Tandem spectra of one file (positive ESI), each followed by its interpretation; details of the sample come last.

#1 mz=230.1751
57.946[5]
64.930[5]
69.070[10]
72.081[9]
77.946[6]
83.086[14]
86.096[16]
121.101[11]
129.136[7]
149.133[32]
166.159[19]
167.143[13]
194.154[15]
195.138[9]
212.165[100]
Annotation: C12H24NO3+; most likely C12H23NO3 as [M+H]+. No structure assigned. Retention 212 s.
Chance of each structure for C12H23NO3 [M+H]+: 12-amino-12-oxododecanoic acid, NC(=O)CCCCCCCCCCC(=O)O (in silico) (0.21); other (0.79)
Peaks: 69.070 C5H9+; 72.081 C4H10N+; 83.086 C6H11+; 86.096 C5H12N+; 121.101 C9H13+; 149.133 C11H17+; 166.159 C11H20N+; 167.143 C11H19O+; 194.154 C12H20NO+; 195.138 C12H19O2+; 212.165 C12H22NO2+

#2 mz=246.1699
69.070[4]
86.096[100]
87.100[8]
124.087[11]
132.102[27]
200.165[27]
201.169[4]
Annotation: The ion is C12H24NO4+. Likely class: Carboxylic acids and derivatives. Retention 216 s.
Peaks: 86.096 C5H12N+; 132.102 C6H14NO2+; 200.165 C11H22NO2+

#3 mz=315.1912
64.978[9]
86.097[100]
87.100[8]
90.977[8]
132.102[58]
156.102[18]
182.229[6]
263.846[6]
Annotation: C15H27N2O5+; most likely C15H26N2O5 as [M+H]+. No structure assigned. Retention 219 s.
Peaks: 86.097 C5H12N+; 132.102 C6H14NO2+; 156.102 C8H14NO2+

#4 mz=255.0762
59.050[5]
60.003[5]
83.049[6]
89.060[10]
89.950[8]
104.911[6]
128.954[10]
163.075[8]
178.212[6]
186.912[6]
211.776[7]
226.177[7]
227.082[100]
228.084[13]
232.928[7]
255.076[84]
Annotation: C14H11N2O3+; most likely C14H10N2O3 as [M+H]+. No structure assigned. Retention 232 s.
Chance of each structure for C14H10N2O3 [M+H]+: 9H-Pyrido(3,4-b)indole-3-carboxylic acid, 1-acetyl-, CC(=O)c1nc(C(=O)O)cc2c1[nH]c1ccccc12 (0.28); 5-methyl-4-oxo-1H-1,10-phenanthroline-2-carboxylic acid, Cc1cc2cccnc2c2[nH]c(C(=O)O)cc(=O)c12 (0.04); other (0.68)
Peaks: 227.082 C13H11N2O2+; 255.076 precursor

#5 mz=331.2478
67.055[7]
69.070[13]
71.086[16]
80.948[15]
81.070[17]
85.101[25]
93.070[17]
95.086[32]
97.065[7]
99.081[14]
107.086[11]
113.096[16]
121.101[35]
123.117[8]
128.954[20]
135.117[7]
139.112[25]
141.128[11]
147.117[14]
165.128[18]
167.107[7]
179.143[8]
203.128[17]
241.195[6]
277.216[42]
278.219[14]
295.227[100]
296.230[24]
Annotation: C18H35O5+; most likely C18H34O5 as [M+H]+. No structure assigned. Retention 244 s.
Peaks: 67.055 C5H7+; 69.070 C5H9+; 71.086 C5H11+; 81.070 C6H9+; 85.101 C6H13+; 93.070 C7H9+; 95.086 C7H11+; 97.065 C6H9O+; 99.081 C6H11O+; 107.086 C8H11+; 113.096 C7H13O+; 121.101 C9H13+; 123.117 C9H15+; 135.117 C10H15+; 139.112 C9H15O+; 141.128 C9H17O+; 147.117 C11H15+; 165.128 C11H17O+; 167.107 C10H15O2+; 179.143 C12H19O+; 203.128 C10H19O4+; 241.195 C18H25+; 277.216 C18H29O2+; 295.227 C18H31O3+

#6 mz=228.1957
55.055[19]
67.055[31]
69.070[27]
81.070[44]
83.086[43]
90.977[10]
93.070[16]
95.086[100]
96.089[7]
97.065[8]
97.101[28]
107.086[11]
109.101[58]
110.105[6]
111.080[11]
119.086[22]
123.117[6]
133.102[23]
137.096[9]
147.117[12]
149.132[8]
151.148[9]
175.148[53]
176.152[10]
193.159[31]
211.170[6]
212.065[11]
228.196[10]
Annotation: The ion is C13H26NO2+. Likely class: Fatty Acyls. Retention 245 s.
Peaks: 55.055 C4H7+; 67.055 C5H7+; 69.070 C5H9+; 81.070 C6H9+; 83.086 C6H11+; 93.070 C7H9+; 95.086 C7H11+; 97.065 C6H9O+; 97.101 C7H13+; 107.086 C8H11+; 109.101 C8H13+; 111.080 C7H11O+; 119.086 C9H11+; 123.117 C9H15+; 133.102 C10H13+; 147.117 C11H15+; 149.132 C11H17+; 151.148 C11H19+; 175.148 C13H19+; 193.159 C13H21O+; 211.170 C13H23O2+; 228.196 precursor

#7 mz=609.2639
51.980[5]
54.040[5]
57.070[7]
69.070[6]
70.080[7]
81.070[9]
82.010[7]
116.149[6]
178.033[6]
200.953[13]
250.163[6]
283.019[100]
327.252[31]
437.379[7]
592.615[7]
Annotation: [M+Na]+ of PI 16:0, C25H47O13P. Retention 304 s.
Peaks: 57.070 C4H9+; 69.070 C5H9+; 81.070 C6H9+; 283.019 C6H13NaO9P+

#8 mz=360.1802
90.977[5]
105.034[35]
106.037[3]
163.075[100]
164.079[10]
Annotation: The ion is C20H26NO5+. This ion alone may not settle the call. Retention 337 s.
Peaks: 105.034 C7H5O+; 163.075 C10H11O2+

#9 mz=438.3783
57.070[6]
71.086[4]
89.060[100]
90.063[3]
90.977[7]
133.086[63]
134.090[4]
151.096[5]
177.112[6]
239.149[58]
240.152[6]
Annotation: C23H52NO6+; most likely C23H48O6 as [M+NH4]+. No structure assigned. Retention 374 s.
Chance of each structure for C23H48O6 [M+NH4]+: 2-[2-[2-[2-(2-tridecoxyethoxy)ethoxy]ethoxy]ethoxy]ethanol, CCCCCCCCCCCCCOCCOCCOCCOCCOCCO (0.13); CCCCCCCCCCCC(C)OCCOCCOCCOCCOCCO (in silico) (0.08); CCCCCCCC(CCCCC)OCCOCCOCCOCCOCCO (0.03); other (0.76)
Peaks: 57.070 C4H9+; 151.096 C6H15O4+; 239.149 C10H23O6+

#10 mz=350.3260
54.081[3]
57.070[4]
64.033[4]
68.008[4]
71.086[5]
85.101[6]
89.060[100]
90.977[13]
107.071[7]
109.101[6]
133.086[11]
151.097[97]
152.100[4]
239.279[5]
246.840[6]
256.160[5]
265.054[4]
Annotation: C19H44NO4+; most likely C19H40O4 as [M+NH4]+. No structure assigned. Retention 376 s.
Chance of each structure for C19H40O4 [M+NH4]+: 2-[2-(2-tridecoxyethoxy)ethoxy]ethanol, CCCCCCCCCCCCCOCCOCCOCCO (0.50); 2-[2-(2-tridecan-2-yloxyethoxy)ethoxy]ethanol, CCCCCCCCCCCC(C)OCCOCCOCCO (0.09); other (0.41)
Peaks: 57.070 C4H9+; 71.086 C5H11+; 85.101 C6H13+; 107.071 C4H11O3+; 109.101 C8H13+; 151.097 C6H15O4+

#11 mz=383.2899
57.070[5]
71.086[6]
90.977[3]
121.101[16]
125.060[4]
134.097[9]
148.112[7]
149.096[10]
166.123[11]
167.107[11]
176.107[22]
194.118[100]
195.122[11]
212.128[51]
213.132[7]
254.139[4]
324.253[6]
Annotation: C21H39N2O4+; most likely C21H35NO4 as [M+NH4]+. No structure assigned. Retention 378 s.
Peaks: 57.070 C4H9+; 71.086 C5H11+; 121.101 C9H13+; 134.097 C9H12N+; 148.112 C10H14N+; 149.096 C10H13O+; 166.123 C10H16NO+; 167.107 C10H15O2+; 176.107 C11H14NO+; 194.118 C11H16NO2+; 212.128 C11H18NO3+; 254.139 C13H20NO4+; 324.253 C19H34NO3+

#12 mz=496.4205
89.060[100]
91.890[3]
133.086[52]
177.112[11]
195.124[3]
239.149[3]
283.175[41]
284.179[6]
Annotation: C26H58NO7+; most likely C26H54O7 as [M+NH4]+. No structure assigned. Retention 394 s.
Chance of each structure for C26H54O7 [M+NH4]+: 3,6,9,12,15,18-Hexaoxadotriacontan-1-ol, CCCCCCCCCCCCCCOCCOCCOCCOCCOCCOCCO (0.30); CCCCCCCCCCCCC(C)OCCOCCOCCOCCOCCOCCO (in silico) (0.07); other (0.63)
Peaks: 283.175 C12H27O7+

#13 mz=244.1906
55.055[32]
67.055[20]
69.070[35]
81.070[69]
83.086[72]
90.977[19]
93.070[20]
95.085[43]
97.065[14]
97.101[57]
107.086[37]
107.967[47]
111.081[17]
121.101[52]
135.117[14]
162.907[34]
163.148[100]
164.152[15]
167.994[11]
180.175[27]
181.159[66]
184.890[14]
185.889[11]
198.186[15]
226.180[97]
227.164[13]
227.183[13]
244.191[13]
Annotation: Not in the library, but it fragments like Brassylic acid (O=C(O)CCCCCCCCCCCC(=O)O) offset by -0.9840 = +HN -O. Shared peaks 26, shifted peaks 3. Likely C13H25NO3, observed as [M+H]+. Treat the relationship as a lead only. Retention 419 s.
Peaks: 55.055 C4H7+; 67.055 C5H7+; 69.070 C5H9+; 81.070 C6H9+; 83.086 C6H11+; 93.070 C7H9+; 95.085 C7H11+; 97.065 C6H9O+; 97.101 C7H13+; 107.086 C8H11+; 111.081 C7H11O+; 121.101 C9H13+; 135.117 C10H15+; 163.148 C12H19+; 180.175 C12H22N+; 181.159 C12H21O+; 198.186 C12H24NO+; 226.180 C13H24NO2+; 227.164 C13H23O3+; 244.191 precursor

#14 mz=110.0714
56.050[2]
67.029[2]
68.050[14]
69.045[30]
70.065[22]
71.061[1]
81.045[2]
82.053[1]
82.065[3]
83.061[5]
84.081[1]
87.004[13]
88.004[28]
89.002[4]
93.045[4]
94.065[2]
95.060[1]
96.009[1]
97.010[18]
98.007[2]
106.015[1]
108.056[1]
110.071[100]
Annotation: The ion is C5H8N3+. Retention 428 s.
Peaks: 56.050 C3H6N+; 67.029 C3H3N2+; 68.050 C4H6N+; 69.045 C3H5N2+; 70.065 C4H8N+; 71.061 C3H7N2+; 81.045 C4H5N2+; 83.061 C4H7N2+; 93.045 C5H5N2+; 110.071 precursor

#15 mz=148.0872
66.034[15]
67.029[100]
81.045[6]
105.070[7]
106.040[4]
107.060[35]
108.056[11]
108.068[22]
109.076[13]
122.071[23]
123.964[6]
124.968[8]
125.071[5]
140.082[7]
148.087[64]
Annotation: The ion is C8H10N3+. Retention 430 s.
Peaks: 66.034 C4H4N+; 67.029 C3H3N2+; 81.045 C4H5N2+; 107.060 C6H7N2+; 108.056 C5H6N3+; 108.068 C6H8N2+•; 109.076 C6H9N2+; 122.071 C6H8N3+; 148.087 precursor

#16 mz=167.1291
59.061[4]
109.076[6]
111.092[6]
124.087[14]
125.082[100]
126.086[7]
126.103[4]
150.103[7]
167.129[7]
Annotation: The ion is C8H15N4+. Retention 443 s.
Peaks: 109.076 C6H9N2+; 111.092 C6H11N2+; 124.087 C6H10N3+; 125.082 C5H9N4+; 150.103 C8H12N3+; 167.129 precursor

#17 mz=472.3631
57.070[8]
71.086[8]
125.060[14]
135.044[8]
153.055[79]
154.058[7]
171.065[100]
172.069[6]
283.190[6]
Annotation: C26H50NO6+; most likely C26H46O6 as [M+NH4]+. No structure assigned. Retention 444 s.
Peaks: 57.070 C4H9+; 71.086 C5H11+; 125.060 C7H9O2+; 135.044 C8H7O2+; 153.055 C8H9O3+; 171.065 C8H11O4+; 283.190 C16H27O4+

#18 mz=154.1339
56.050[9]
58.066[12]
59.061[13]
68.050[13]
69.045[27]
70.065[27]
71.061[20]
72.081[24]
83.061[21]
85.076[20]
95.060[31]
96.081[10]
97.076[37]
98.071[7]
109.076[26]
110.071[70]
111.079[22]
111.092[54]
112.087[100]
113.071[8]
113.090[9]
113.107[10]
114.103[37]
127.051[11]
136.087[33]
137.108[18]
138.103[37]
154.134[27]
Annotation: C8H16N3+; most likely C8H15N3 as [M+H]+. No structure assigned. Retention 461 s.
Peaks: 56.050 C3H6N+; 58.066 C3H8N+; 59.061 C2H7N2+; 68.050 C4H6N+; 69.045 C3H5N2+; 70.065 C4H8N+; 71.061 C3H7N2+; 72.081 C4H10N+; 83.061 C4H7N2+; 85.076 C4H9N2+; 95.060 C5H7N2+; 96.081 C6H10N+; 97.076 C5H9N2+; 98.071 C4H8N3+; 109.076 C6H9N2+; 110.071 C5H8N3+; 111.092 C6H11N2+; 112.087 C5H10N3+; 113.107 C6H13N2+; 114.103 C5H12N3+; 137.108 C8H13N2+; 138.103 C7H12N3+; 154.134 precursor

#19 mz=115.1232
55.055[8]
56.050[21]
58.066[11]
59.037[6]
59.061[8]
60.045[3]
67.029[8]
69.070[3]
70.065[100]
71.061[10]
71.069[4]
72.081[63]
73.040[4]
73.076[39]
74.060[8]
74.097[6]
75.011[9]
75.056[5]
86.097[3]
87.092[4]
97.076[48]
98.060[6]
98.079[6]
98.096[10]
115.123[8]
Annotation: C6H15N2+; most likely C6H14N2 as [M+H]+. No structure assigned. Retention 470 s.
Peaks: 55.055 C4H7+; 56.050 C3H6N+; 58.066 C3H8N+; 59.061 C2H7N2+; 70.065 C4H8N+; 71.061 C3H7N2+; 72.081 C4H10N+; 73.076 C3H9N2+; 74.097 C4H12N+; 87.092 C4H11N2+; 98.096 C6H12N+; 115.123 precursor

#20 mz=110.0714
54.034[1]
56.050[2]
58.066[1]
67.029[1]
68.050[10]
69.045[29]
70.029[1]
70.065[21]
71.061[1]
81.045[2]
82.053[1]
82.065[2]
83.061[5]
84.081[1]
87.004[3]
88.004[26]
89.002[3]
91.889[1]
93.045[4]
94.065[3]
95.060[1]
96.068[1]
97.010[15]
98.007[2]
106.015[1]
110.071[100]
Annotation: The ion is C5H8N3+. Retention 494 s.
Peaks: 56.050 C3H6N+; 68.050 C4H6N+; 69.045 C3H5N2+; 70.065 C4H8N+; 71.061 C3H7N2+; 81.045 C4H5N2+; 83.061 C4H7N2+; 93.045 C5H5N2+; 110.071 precursor

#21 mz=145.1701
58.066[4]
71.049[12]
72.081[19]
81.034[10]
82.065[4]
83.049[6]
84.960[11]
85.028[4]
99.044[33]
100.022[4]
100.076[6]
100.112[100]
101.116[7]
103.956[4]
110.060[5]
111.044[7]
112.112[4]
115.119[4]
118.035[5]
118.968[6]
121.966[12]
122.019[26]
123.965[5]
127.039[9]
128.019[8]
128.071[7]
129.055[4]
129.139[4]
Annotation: C8H21N2+; most likely C8H20N2 as [M+H]+. No structure assigned. Retention 600 s.
Peaks: 72.081 C4H10N+; 100.112 C6H14N+; 129.139 C7H17N2+

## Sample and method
Species: Bacteroides salanitronis
MS platform: Q Exactive
Study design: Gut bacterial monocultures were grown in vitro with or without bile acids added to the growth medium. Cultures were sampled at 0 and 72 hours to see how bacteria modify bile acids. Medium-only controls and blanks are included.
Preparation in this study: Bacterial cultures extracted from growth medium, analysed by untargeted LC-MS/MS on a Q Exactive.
Strain: G000190575 | Phocaeicola salanitronis DSM 18170
Time: 72 h
Treatment: no bile acids (control)
Material: bacterial culture
Study: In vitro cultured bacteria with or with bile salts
Keywords: Bile acids, Mono-culture
Accession: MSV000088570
